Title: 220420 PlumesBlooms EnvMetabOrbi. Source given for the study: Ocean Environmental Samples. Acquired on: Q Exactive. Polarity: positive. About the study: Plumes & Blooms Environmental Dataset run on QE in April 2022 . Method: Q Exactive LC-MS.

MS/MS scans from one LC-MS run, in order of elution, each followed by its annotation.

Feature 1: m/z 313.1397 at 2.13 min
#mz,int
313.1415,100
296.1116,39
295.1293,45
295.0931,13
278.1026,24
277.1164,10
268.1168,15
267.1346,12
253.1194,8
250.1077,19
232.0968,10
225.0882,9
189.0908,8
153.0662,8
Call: The ion is C14H21N2O6+.
Peaks:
  313.1415 C14H21N2O6+ (precursor)
  295.1293 C14H19N2O5+ (H2O lost)
  278.1026 C14H16NO5+ (H2O + NH3 lost)
  267.1346 C13H19N2O4+ (CH2O2 lost)
  253.1194 C12H17N2O4+ (C2H4O2 lost)
  250.1077 C13H16NO4+ (CH5NO2 lost)
  232.0968 C13H14NO3+ (CH7NO3 lost)
  225.0882 C10H13N2O4+ (C4H8O2 lost)
  189.0908 C12H13O2+
  153.0662 C7H9N2O2+

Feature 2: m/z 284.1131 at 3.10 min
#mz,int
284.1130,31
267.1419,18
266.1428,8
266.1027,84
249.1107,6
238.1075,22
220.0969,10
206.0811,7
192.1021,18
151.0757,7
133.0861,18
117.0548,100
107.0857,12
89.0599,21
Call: Likely formula C13H17NO6 ([M+H]+, ion C13H18NO6+).
Peaks:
  284.1130 C13H18NO6+ (precursor)
  266.1027 C13H16NO5+ (H2O lost)
  238.1075 C12H16NO4+ (CH2O2 lost)
  220.0969 C12H14NO3+ (CH2O2 + H2O lost)
  206.0811 C11H12NO3+ (C2H6O3 lost)
  192.1021 C11H14NO2+ (C2H4O4 lost)
  151.0757 C9H11O2+
  133.0861 C6H13O3+
  117.0548 C5H9O3+
  107.0857 C8H11+
  89.0599 C4H9O2+

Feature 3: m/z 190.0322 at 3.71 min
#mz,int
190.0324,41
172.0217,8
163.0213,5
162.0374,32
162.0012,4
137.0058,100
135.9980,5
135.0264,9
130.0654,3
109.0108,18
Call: The ion is C10H8NOS+.
Peaks:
  190.0324 C10H8NOS+ (precursor)
  172.0217 C10H6NS+ (H2O lost)
  163.0213 C9H7OS+ (HCN lost)
  162.0374 C9H8NS+ (CO lost)
  137.0058 C7H5OS+ (C3H3N lost)
  135.0264 C8H7S+ (C2HNO lost)
  109.0108 C6H5S+ (C4H3NO lost)

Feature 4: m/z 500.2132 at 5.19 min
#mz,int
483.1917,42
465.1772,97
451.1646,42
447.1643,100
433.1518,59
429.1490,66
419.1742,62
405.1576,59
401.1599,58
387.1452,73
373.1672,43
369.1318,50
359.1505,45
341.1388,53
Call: Likely formula C23H30O11 ([M+NH4]+, ion C23H34NO11+).
Peaks:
  465.1772 C23H29O10+ (H2O + NH3 lost)
  447.1643 C23H27O9+ (2 H2O + NH3 lost)
  401.1599 C22H25O7+ (CH9NO4 lost)
  387.1452 C21H23O7+
  341.1388 C20H21O5+

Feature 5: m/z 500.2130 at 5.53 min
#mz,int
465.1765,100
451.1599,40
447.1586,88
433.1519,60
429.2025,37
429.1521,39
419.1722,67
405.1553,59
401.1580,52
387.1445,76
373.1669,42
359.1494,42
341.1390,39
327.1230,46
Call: The ion is C23H34NO11+.
Peaks:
  465.1765 C23H29O10+ (H2O + NH3 lost)
  451.1599 C22H27O10+ (CH7NO lost)
  405.1553 C21H25O8+ (C2H9NO3 lost)
  387.1445 C21H23O7+
  359.1494 C20H23O6+
  341.1390 C20H21O5+

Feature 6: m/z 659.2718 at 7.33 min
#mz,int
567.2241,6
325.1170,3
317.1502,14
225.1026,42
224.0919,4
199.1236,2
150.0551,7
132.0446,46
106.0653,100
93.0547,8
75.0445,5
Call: Likely formula C35H38N4O9 ([M+H]+, ion C35H39N4O9+). Class: Benzene and substituted derivatives.
Ranked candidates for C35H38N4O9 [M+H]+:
  O=C(Nc1ccc(Cc2ccc(NC(=O)OCC(O)CO)cc2)cc1)Nc1ccc(Cc2ccc(NC(=O)OCC(O)CO)cc2)cc1 (in silico) 0.20
  none of these 0.80
Peaks:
  567.2241 C32H31N4O6+ (C3H8O3 lost)
  317.1502 C17H21N2O4+
  225.1026 C14H13N2O+
  224.0919 C11H14NO4+
  150.0551 C8H8NO2+
  132.0446 C8H6NO+
  106.0653 C7H8N+
  93.0547 C3H9O3+
  75.0445 C3H7O2+

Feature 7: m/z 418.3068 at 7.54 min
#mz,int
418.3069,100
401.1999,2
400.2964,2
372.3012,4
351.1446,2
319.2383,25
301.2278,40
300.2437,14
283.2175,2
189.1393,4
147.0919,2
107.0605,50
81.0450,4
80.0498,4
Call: The ion is C24H40N3O3+. Class: Carboxylic acids and derivatives.
Peaks:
  418.3069 C24H40N3O3+ (precursor)
  400.2964 C24H38N3O2+ (H2O lost)
  372.3012 C23H38N3O+ (CH2O2 lost)
  319.2383 C19H31N2O2+ (C5H9NO lost)
  301.2278 C19H29N2O+
  300.2437 C19H30N3+
  283.2175 C19H27N2+
  189.1393 C12H17N2+
  147.0919 C9H11N2+
  107.0605 C6H7N2+
  81.0450 C4H5N2+
  80.0498 C5H6N+

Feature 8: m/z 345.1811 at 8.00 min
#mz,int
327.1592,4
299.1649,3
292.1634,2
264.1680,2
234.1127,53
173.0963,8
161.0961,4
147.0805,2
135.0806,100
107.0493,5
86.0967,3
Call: The ion is C19H25N2O4+.
Peaks:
  234.1127 C13H16NO3+
  173.0963 C12H13O+
  135.0806 C9H11O+
  107.0493 C7H7O+

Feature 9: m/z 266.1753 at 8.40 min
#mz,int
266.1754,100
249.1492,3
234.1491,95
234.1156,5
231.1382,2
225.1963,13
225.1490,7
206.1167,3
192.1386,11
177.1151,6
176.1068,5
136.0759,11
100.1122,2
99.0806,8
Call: The ion is C15H24NO3+.
Peaks:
  266.1754 C15H24NO3+ (precursor)
  234.1491 C14H20NO2+ (CH4O lost)
  225.1490 C13H21O3+ (C2H3N lost)
  192.1386 C12H18NO+ (C3H6O2 lost)
  176.1068 C11H14NO+ (C4H10O2 lost)
  136.0759 C8H10NO+
  99.0806 C6H11O+

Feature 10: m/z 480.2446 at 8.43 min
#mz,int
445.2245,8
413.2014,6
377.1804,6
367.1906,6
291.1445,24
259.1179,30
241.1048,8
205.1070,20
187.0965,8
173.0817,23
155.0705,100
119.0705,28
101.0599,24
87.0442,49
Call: Likely formula C21H34O11 ([M+NH4]+, ion C21H38NO11+).
Peaks:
  413.2014 C17H33O11+ (C4H5N lost)
  377.1804 C17H29O9+
  291.1445 C13H23O7+
  259.1179 C12H19O6+
  205.1070 C9H17O5+
  187.0965 C9H15O4+
  173.0817 C8H13O4+
  155.0705 C8H11O3+
  119.0705 C5H11O3+
  101.0599 C5H9O2+
  87.0442 C4H7O2+

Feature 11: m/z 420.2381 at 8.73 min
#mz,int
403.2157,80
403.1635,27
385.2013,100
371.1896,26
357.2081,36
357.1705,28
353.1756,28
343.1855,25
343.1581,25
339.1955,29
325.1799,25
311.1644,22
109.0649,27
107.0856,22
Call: Likely formula C23H30O6 ([M+NH4]+, ion C23H34NO6+).
Peaks:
  385.2013 C23H29O5+ (H2O + NH3 lost)
  357.1705 C21H25O5+ (C2H9NO lost)
  353.1756 C22H25O4+ (CH9NO2 lost)
  339.1955 C22H27O3+ (CH7NO3 lost)
  325.1799 C21H25O3+ (C2H9NO3 lost)
  311.1644 C20H23O3+
  109.0649 C7H9O+
  107.0856 C8H11+

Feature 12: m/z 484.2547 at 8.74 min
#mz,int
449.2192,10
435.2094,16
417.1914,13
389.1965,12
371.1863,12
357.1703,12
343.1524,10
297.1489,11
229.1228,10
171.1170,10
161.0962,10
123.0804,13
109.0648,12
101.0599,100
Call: Likely formula C24H34O9 ([M+NH4]+, ion C24H38NO9+).
Peaks:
  417.1914 C23H29O7+ (CH9NO2 lost)
  389.1965 C22H29O6+ (C2H9NO3 lost)
  371.1863 C22H27O5+
  357.1703 C21H25O5+
  229.1228 C15H17O2+
  171.1170 C13H15+
  161.0962 C11H13O+
  123.0804 C8H11O+
  109.0648 C7H9O+
  101.0599 C5H9O2+

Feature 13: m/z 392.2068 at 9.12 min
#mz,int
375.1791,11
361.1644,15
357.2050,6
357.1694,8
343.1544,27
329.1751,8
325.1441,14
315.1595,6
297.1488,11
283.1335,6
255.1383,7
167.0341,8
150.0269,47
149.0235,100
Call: Likely formula C21H26O6 ([M+NH4]+, ion C21H30NO6+).
Peaks:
  361.1644 C20H25O6+ (CH5N lost)
  357.1694 C21H25O5+ (H2O + NH3 lost)
  343.1544 C20H23O5+ (CH7NO lost)
  329.1751 C20H25O4+ (CH5NO2 lost)
  325.1441 C20H21O4+ (CH9NO2 lost)
  315.1595 C19H23O4+ (C2H7NO2 lost)
  297.1488 C19H21O3+ (C2H9NO3 lost)
  283.1335 C18H19O3+
  255.1383 C17H19O2+
  167.0341 C8H7O4+
  149.0235 C8H5O3+

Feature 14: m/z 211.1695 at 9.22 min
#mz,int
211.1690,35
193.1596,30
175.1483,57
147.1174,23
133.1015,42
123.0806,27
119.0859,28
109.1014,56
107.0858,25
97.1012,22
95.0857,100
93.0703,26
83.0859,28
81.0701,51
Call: The ion is C13H23O2+.
Peaks:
  211.1690 C13H23O2+ (precursor)
  193.1596 C13H21O+ (H2O lost)
  175.1483 C13H19+ (2 H2O lost)
  147.1174 C11H15+ (C2H8O2 lost)
  133.1015 C10H13+ (C3H10O2 lost)
  123.0806 C8H11O+ (C5H12O lost)
  109.1014 C8H13+
  107.0858 C8H11+
  97.1012 C7H13+
  95.0857 C7H11+
  93.0703 C7H9+
  83.0859 C6H11+
  81.0701 C6H9+

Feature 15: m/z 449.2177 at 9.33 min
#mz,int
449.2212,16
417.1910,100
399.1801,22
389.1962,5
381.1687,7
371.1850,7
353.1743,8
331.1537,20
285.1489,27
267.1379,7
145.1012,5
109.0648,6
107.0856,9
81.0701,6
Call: Likely formula C24H32O8 ([M+H]+, ion C24H33O8+).
Peaks:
  449.2212 C24H33O8+ (precursor)
  417.1910 C23H29O7+ (CH4O lost)
  399.1801 C23H27O6+ (CH6O2 lost)
  389.1962 C22H29O6+ (C2H4O2 lost)
  371.1850 C22H27O5+ (C2H6O3 lost)
  353.1743 C22H25O4+ (C2H8O4 lost)
  331.1537 C19H23O5+
  285.1489 C18H21O3+
  267.1379 C18H19O2+
  145.1012 C11H13+
  109.0648 C7H9O+
  107.0856 C8H11+
  81.0701 C6H9+

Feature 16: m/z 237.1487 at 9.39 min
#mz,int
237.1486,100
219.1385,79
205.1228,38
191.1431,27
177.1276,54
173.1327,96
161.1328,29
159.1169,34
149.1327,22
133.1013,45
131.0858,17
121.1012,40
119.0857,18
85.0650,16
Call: Level 3: related to the [M+H]+ ion of Damsin, C=C1C(=O)OC2C1CCC(C)C1CCC(=O)C12C, with -C (-12.0000 Da). 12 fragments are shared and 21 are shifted. That gives C14H20O3 ([M+H]+). The formula is firmer than the structure.
Peaks:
  237.1486 C14H21O3+ (precursor)
  219.1385 C14H19O2+ (H2O lost)
  191.1431 C13H19O+ (CH2O2 lost)
  177.1276 C12H17O+ (C2H4O2 lost)
  173.1327 C13H17+ (CH2O2 + H2O lost)
  161.1328 C12H17+ (C2H4O3 lost)
  159.1169 C12H15+ (C2H6O3 lost)
  149.1327 C11H17+ (C3H4O3 lost)
  133.1013 C10H13+
  131.0858 C10H11+
  121.1012 C9H13+
  119.0857 C9H11+
  85.0650 C5H9O+

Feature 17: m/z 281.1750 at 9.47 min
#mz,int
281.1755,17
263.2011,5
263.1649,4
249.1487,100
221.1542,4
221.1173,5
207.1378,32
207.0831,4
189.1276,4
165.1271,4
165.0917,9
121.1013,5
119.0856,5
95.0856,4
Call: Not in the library, but it fragments like Methyl jasmonate (CCC=CCC1C(=O)CCC1CC(=O)OC) offset by +56.0262 = +C3H4O. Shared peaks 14, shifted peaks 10. So [M+H]+ of C16H24O4. The link is tentative.
Peaks:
  281.1755 C16H25O4+ (precursor)
  263.1649 C16H23O3+ (H2O lost)
  249.1487 C15H21O3+ (CH4O lost)
  221.1542 C14H21O2+ (C2H4O2 lost)
  221.1173 C13H17O3+ (C3H8O lost)
  207.1378 C13H19O2+ (C3H6O2 lost)
  189.1276 C13H17O+ (C3H8O3 lost)
  165.1271 C11H17O+
  165.0917 C10H13O2+
  121.1013 C9H13+
  119.0856 C9H11+
  95.0856 C7H11+

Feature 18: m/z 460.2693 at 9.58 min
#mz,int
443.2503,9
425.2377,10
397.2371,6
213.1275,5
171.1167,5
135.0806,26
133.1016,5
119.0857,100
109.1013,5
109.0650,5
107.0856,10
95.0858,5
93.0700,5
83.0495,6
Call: Likely formula C26H34O6 ([M+NH4]+, ion C26H38NO6+).
Peaks:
  397.2371 C25H33O4+ (CH5NO2 lost)
  213.1275 C15H17O+
  171.1167 C13H15+
  135.0806 C9H11O+
  133.1016 C10H13+
  119.0857 C9H11+
  109.1013 C8H13+
  109.0650 C7H9O+
  107.0856 C8H11+
  95.0858 C7H11+
  93.0700 C7H9+
  83.0495 C5H7O+

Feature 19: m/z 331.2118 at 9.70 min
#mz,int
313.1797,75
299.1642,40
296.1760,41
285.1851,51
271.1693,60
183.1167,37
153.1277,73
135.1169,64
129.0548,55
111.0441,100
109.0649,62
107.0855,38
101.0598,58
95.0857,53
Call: Likely formula C17H30O6 ([M+H]+, ion C17H31O6+). Class: Fatty Acyls.
Peaks:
  183.1167 C14H15+
  153.1277 C10H17O+
  135.1169 C10H15+
  129.0548 C6H9O3+
  111.0441 C6H7O2+
  109.0649 C7H9O+
  107.0855 C8H11+
  101.0598 C5H9O2+
  95.0857 C7H11+

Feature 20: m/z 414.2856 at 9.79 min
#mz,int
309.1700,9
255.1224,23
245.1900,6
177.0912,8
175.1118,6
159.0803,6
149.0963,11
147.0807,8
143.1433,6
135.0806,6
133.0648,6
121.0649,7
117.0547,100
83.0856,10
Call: Likely formula C22H36O6 ([M+NH4]+, ion C22H40NO6+).
Peaks:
  255.1224 C13H19O5+
  177.0912 C11H13O2+
  175.1118 C12H15O+
  159.0803 C11H11O+
  149.0963 C10H13O+
  147.0807 C10H11O+
  143.1433 C9H19O+
  135.0806 C9H11O+
  133.0648 C9H9O+
  121.0649 C8H9O+
  117.0547 C5H9O3+
  83.0856 C6H11+

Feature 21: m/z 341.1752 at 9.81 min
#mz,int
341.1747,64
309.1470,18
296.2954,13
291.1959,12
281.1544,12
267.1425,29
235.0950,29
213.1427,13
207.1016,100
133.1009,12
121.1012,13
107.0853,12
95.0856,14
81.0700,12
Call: Tentative composition C21H25O4+.
Peaks:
  341.1747 C21H25O4+ (precursor)
  281.1544 C19H21O2+ (C2H4O2 lost)
  207.1016 C12H15O3+
  133.1009 C10H13+
  121.1012 C9H13+
  107.0853 C8H11+
  95.0856 C7H11+
  81.0700 C6H9+

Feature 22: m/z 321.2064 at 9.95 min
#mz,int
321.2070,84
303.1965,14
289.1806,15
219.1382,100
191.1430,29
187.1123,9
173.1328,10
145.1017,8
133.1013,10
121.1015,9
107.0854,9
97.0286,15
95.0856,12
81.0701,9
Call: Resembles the [M+H]+ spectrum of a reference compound (CC(C(=O)O)=C1CCC2(C)CCC(=O)C(C)C2C1=O, m/z 265.1434); the precursor differs by +C4H8. 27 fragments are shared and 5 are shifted. So [M+H]+ of C19H28O4. Treat the relationship as a lead only.
Peaks:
  321.2070 C19H29O4+ (precursor)
  303.1965 C19H27O3+ (H2O lost)
  219.1382 C14H19O2+
  191.1430 C13H19O+
  173.1328 C13H17+
  145.1017 C11H13+
  133.1013 C10H13+
  121.1015 C9H13+
  107.0854 C8H11+
  95.0856 C7H11+
  81.0701 C6H9+

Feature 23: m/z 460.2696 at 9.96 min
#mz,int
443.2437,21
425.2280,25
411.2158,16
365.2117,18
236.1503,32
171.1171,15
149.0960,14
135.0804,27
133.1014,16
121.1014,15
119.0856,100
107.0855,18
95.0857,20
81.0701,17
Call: The ion is C26H38NO6+.
Peaks:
  443.2437 C26H35O6+ (NH3 lost)
  411.2158 C25H31O5+ (CH7NO lost)
  365.2117 C24H29O3+ (C2H9NO3 lost)
  236.1503 C10H22NO5+
  171.1171 C13H15+
  149.0960 C10H13O+
  135.0804 C9H11O+
  133.1014 C10H13+
  121.1014 C9H13+
  119.0856 C9H11+
  107.0855 C8H11+
  95.0857 C7H11+
  81.0701 C6H9+

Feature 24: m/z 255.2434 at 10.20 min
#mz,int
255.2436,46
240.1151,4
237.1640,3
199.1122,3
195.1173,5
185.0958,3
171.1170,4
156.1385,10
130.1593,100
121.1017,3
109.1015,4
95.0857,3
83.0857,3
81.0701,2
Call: Likely formula C15H30N2O ([M+H]+, ion C15H31N2O+). Class: Organic carbonic acids and derivatives.
Ranked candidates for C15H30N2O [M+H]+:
  1,1-dibutyl-3-cyclohexylurea, CCCCN(CCCC)C(=O)NC1CCCCC1 0.32
  3-cyclohexyl-1,1-bis(2-methylpropyl)urea, CC(C)CN(CC(C)C)C(=O)NC1CCCCC1 0.17
  none of these 0.51
Peaks:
  255.2436 C15H31N2O+ (precursor)
  156.1385 C9H18NO+ (C6H13N lost)
  130.1593 C8H20N+

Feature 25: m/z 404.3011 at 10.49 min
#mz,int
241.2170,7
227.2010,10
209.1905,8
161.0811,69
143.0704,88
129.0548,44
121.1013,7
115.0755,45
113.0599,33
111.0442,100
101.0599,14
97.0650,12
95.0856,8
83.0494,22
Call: Likely formula C21H38O6 ([M+NH4]+, ion C21H42NO6+).
Peaks:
  241.2170 C15H29O2+
  227.2010 C14H27O2+
  209.1905 C14H25O+
  161.0811 C7H13O4+
  143.0704 C7H11O3+
  129.0548 C6H9O3+
  121.1013 C9H13+
  115.0755 C6H11O2+
  113.0599 C6H9O2+
  111.0442 C6H7O2+
  101.0599 C5H9O2+
  97.0650 C6H9O+
  95.0856 C7H11+
  83.0494 C5H7O+

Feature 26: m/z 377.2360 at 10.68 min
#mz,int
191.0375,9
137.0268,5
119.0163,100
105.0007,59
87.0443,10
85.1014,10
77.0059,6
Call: Likely formula C19H36O5S ([M+H]+, ion C19H37O5S+). Class: Carboxylic acids and derivatives.
Peaks:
  191.0375 C7H11O4S+
  137.0268 C4H9O3S+
  119.0163 C4H7O2S+
  105.0007 C3H5O2S+
  87.0443 C4H7O2+
  85.1014 C6H13+
  77.0059 C2H5OS+
